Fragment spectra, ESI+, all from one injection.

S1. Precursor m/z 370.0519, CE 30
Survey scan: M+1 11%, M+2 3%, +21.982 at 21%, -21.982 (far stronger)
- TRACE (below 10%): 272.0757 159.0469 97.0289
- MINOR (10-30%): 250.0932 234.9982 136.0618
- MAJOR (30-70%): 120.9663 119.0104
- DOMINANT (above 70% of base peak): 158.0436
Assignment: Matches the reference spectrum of adenosine 5'-monophosphate. Formula C10H14N5O7P, ion [M+Na]+, structure c1nc2c(N)ncnc2n1C1OC(COP(=O)(O)O)C(O)C1O. Compound class: Nucleosides, nucleotides, and analogues > Purine nucleotides. Retention 113 s.
Assigned peaks: 97.0289 = C5H5O2+; 119.0104 = C5H4NaO2+; 250.0932 = C8H13N5NaO3+ (loss of C2HO4P)

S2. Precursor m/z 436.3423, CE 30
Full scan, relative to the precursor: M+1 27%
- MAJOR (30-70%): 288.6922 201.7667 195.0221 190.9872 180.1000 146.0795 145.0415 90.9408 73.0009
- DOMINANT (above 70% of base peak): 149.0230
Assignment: Unassigned. Retention 336 s.

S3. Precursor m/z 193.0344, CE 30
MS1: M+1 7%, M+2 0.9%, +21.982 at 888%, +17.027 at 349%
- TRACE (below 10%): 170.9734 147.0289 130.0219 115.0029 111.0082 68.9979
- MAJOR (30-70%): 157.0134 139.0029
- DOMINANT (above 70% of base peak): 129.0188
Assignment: Neutral formula C6H8O7 ([M+H]+); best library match Citric acid, SMILES O=C(O)CC(O)(CC(=O)O)C(=O)O. Class: Carboxylic acids and derivatives. Retention 130 s.
Assigned peaks: 68.9979 = C3HO2+ (loss of C3H8O5); 111.0082 = C5H3O3+ (loss of CH6O4); 115.0029 = C4H3O4+ (loss of C2H6O3); 129.0188 = C5H5O4+ (loss of CH2O2 + H2O); 147.0289 = C5H7O5+ (loss of CH2O2); 157.0134 = C6H5O5+ (loss of 2 H2O)

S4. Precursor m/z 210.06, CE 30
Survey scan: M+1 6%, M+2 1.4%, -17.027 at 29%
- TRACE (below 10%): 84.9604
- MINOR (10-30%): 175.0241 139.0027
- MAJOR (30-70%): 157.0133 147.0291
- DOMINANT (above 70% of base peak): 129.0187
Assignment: [M+NH4]+, C6H8O7, O=C(O)CC(O)(CC(=O)O)C(=O)O, Citric acid [level 2]. Class: Carboxylic acids and derivatives. Retention 131 s.
Assigned peaks: 129.0187 = C5H5O4+ (loss of CH7NO3); 147.0291 = C5H7O5+ (loss of CH5NO2); 157.0133 = C6H5O5+ (loss of 2 H2O + NH3); 175.0241 = C6H7O6+ (loss of H2O + NH3)

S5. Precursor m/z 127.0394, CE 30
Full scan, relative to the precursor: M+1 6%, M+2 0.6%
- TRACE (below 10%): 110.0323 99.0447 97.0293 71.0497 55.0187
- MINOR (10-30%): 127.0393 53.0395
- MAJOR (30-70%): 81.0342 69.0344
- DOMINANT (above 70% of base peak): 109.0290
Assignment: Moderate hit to Phloroglucinol, Oc1cc(O)cc(O)c1; C6H6O3 as [M+H]+. The formula is firmer than the structure. Alternative with the same formula: 5-Hydroxymethyl-2-furancarboxaldehyde (O=Cc1ccc(CO)o1). Belongs to Benzenoids / Phenols. Retention 64 s.
Assigned peaks: 53.0395 = C4H5+ (loss of C2H2O3); 71.0497 = C4H7O+ (loss of C2O2); 81.0342 = C5H5O+ (loss of CH2O2); 99.0447 = C5H7O2+ (loss of CO); 109.0290 = C6H5O2+ (loss of H2O); 127.0393 = precursor

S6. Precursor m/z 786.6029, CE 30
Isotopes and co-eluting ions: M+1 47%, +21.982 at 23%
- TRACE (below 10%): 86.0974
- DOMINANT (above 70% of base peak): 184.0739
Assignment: phosphatidylcholine; PC 36:2; C44H84NO8P; [M+H]+. Retention 717 s.
Assigned peaks: 86.0974 = C5H12N+; 184.0739 = C5H15NO4P+

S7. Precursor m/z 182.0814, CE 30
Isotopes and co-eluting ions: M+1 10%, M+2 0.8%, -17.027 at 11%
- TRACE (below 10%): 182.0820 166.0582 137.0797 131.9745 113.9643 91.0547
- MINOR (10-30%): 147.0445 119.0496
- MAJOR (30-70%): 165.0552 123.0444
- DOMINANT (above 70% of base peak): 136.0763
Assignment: Tyrosine, C9H11NO3, [M+H]+, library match (level 2). SMILES NC(Cc1ccc(O)cc1)C(=O)O. Compound class: Carboxylic acids and derivatives. Retention 220 s.
Assigned peaks: 91.0547 = C7H7+ (loss of C2H5NO3); 119.0496 = C8H7O+ (loss of CH5NO2); 123.0444 = C7H7O2+ (loss of C2H5NO); 136.0763 = C8H10NO+ (loss of CH2O2); 147.0445 = C9H7O2+ (loss of H2O + NH3); 165.0552 = C9H9O3+ (loss of NH3); 182.0820 = precursor

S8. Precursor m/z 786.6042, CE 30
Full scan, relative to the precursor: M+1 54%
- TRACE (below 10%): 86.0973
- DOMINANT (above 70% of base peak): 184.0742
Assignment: Lipid: PC 36:2 (C44H84NO8P, [M+H]+). Retention 696 s.
Assigned peaks: 86.0973 = C5H12N+; 184.0742 = C5H15NO4P+

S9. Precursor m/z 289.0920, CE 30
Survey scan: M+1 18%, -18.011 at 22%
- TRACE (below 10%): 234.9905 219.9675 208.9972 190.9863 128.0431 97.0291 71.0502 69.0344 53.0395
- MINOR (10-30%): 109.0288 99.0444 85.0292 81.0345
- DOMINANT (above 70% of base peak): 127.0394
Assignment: [M+H]+ of C12H16O8. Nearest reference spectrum 2-methyl-3-[(2S,3R,4S,5S,6R)-3,4,5-trihydroxy-6-(hydroxymethyl)oxan-2-yl]oxypyran-4-one, Cc1occc(=O)c1OC1OC(CO)C(O)C(O)C1O; the fit is partial, so an isomer is as likely. (Organooxygen compounds). Retention 67 s.
Assigned peaks: 53.0395 = C4H5+; 69.0344 = C4H5O+; 81.0345 = C5H5O+; 85.0292 = C4H5O2+; 97.0291 = C5H5O2+ (loss of C7H12O6); 109.0288 = C6H5O2+ (loss of C6H12O6); 127.0394 = C6H7O3+ (loss of C6H10O5)

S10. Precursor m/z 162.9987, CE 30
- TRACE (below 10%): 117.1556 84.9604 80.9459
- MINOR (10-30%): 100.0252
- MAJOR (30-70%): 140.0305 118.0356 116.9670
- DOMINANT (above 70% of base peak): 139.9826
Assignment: Unknown. Retention 707 s.

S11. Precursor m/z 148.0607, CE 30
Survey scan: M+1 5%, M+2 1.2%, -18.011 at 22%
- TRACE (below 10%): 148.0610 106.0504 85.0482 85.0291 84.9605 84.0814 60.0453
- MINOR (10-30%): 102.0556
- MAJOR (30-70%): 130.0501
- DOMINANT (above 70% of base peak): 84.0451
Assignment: glutamic acid, C5H9NO4, [M+H]+, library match (level 2). SMILES NC(CCC(=O)O)C(=O)O. Belongs to Organic acids and derivatives > Carboxylic acids and derivatives. Retention 64 s.
Assigned peaks: 84.0451 = C4H6NO+ (loss of CH2O2 + H2O); 85.0291 = C4H5O2+ (loss of CH5NO2); 102.0556 = C4H8NO2+ (loss of CH2O2); 130.0501 = C5H8NO3+ (loss of H2O); 148.0610 = precursor

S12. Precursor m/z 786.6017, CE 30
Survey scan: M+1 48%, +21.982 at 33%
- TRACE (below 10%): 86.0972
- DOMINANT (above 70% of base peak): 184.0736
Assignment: Lipid: PC 36:2 (C44H84NO8P, [M+H]+). Retention 672 s.
Assigned peaks: 86.0972 = C5H12N+; 184.0736 = C5H15NO4P+

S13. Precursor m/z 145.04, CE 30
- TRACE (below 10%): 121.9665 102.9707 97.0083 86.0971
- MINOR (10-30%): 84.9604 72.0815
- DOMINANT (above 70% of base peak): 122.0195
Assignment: No annotation. Retention 439 s.

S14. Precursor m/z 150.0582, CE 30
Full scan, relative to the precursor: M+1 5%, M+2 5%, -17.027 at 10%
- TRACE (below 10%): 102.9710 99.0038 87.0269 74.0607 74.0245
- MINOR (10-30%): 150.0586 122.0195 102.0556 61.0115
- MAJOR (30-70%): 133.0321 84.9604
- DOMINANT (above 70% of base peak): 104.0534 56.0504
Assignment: [M+H]+, C5H11NO2S, O=C(O)C(N)CCSC, Methionine [level 2]. (Organic acids and derivatives / Carboxylic acids and derivatives). Retention 99 s.
Assigned peaks: 56.0504 = C3H6N+ (loss of C2H6O2S); 61.0115 = C2H5S+ (loss of C3H7NO2); 74.0245 = C2H4NO2+ (loss of C3H8S); 74.0607 = C3H8NO+ (loss of C2H4OS); 87.0269 = C4H7S+ (loss of CH5NO2); 102.0556 = C4H8NO2+ (loss of CH4S); 104.0534 = C4H10NS+ (loss of CH2O2); 133.0321 = C5H9O2S+ (loss of NH3); 150.0586 = precursor

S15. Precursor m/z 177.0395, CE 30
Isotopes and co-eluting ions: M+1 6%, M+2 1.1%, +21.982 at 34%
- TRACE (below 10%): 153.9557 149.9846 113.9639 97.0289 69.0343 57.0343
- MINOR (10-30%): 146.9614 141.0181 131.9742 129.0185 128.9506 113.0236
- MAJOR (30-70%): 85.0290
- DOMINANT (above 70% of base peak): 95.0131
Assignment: [M+H]+ of C6H8O6. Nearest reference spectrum Ascorbic acid, O=C1OC(C(O)CO)C(O)=C1O; the fit is partial, so an isomer is as likely. The spectrum does not separate it from OCC(O)c1oc(O)c(O)c1O. Compound class: Organoheterocyclic compounds / Dihydrofurans. Retention 84 s.
Assigned peaks: 57.0343 = C3H5O+ (loss of C3H4O5); 69.0343 = C4H5O+ (loss of C2H4O5); 85.0290 = C4H5O2+ (loss of C2H4O4); 95.0131 = C5H3O2+ (loss of CH6O4); 97.0289 = C5H5O2+ (loss of CH4O4); 113.0236 = C5H5O3+ (loss of CH2O2 + H2O); 129.0185 = C5H5O4+ (loss of CH4O2); 141.0181 = C6H5O4+ (loss of 2 H2O)

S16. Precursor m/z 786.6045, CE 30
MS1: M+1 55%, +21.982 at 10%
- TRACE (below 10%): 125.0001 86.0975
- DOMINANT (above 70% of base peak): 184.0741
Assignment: [M+H]+ of PC 36:2, C44H84NO8P (rule-based lipid annotation). Retention 707 s.
Assigned peaks: 86.0975 = C5H12N+; 184.0741 = C5H15NO4P+

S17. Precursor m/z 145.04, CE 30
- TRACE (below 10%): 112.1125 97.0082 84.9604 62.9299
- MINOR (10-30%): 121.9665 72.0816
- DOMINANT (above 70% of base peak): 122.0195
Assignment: No confident match or formula. Retention 495 s.

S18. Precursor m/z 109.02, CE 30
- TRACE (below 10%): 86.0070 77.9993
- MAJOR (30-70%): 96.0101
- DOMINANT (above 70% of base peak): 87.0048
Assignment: Unknown. Retention 553 s.

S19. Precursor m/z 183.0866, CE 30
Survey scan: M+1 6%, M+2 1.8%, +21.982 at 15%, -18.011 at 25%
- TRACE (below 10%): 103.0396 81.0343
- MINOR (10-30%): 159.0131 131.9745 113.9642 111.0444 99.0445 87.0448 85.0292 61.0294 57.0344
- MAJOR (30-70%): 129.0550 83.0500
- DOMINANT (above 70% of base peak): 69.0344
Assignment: Tentative: Mannitol (C6H14O6, [M+H]+), OCC(O)C(O)C(O)C(O)CO, or a close isomer. Compound class: Organooxygen compounds. Retention 62 s.
Assigned peaks: 57.0344 = C3H5O+ (loss of C3H10O5); 61.0294 = C2H5O2+ (loss of C4H10O4); 69.0344 = C4H5O+ (loss of C2H10O5); 81.0343 = C5H5O+ (loss of CH10O5); 83.0500 = C5H7O+ (loss of CH8O5); 85.0292 = C4H5O2+ (loss of C2H10O4); 87.0448 = C4H7O2+ (loss of C2H8O4); 99.0445 = C5H7O2+ (loss of CH8O4); 103.0396 = C4H7O3+ (loss of C2H8O3); 111.0444 = C6H7O2+ (loss of H8O4); 129.0550 = C6H9O3+ (loss of 3 H2O)

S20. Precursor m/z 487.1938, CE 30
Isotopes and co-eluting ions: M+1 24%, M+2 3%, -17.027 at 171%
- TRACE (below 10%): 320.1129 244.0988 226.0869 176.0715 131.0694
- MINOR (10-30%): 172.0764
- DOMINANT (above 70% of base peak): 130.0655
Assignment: [M+NH4]+ of C21H27NO11; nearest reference O=C(O)Cc1cn(C2OCC(O)C(O)C2OC2OC(CO)C(O)C(O)C2O)c2ccccc12, or a close isomer. Class: Organoheterocyclic compounds / Indoles and derivatives. Retention 502 s.
Assigned peaks: 130.0655 = C9H8N+; 172.0764 = C11H10NO+; 176.0715 = C10H10NO2+; 226.0869 = C14H12NO2+; 244.0988 = C14H14NO3+

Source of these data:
Organism or sample type: Zea mays
MS platform: Thermo Q Exactive Orbitrap
Material: Maize kernel
Method: positive mode
Time: 16 days after pollination
Treatment: control temperature (normal day / normal night)
Sample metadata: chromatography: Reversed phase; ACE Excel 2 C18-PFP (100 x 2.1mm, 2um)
Dataset: 2014 Biotron Experiment Metabolites
Repository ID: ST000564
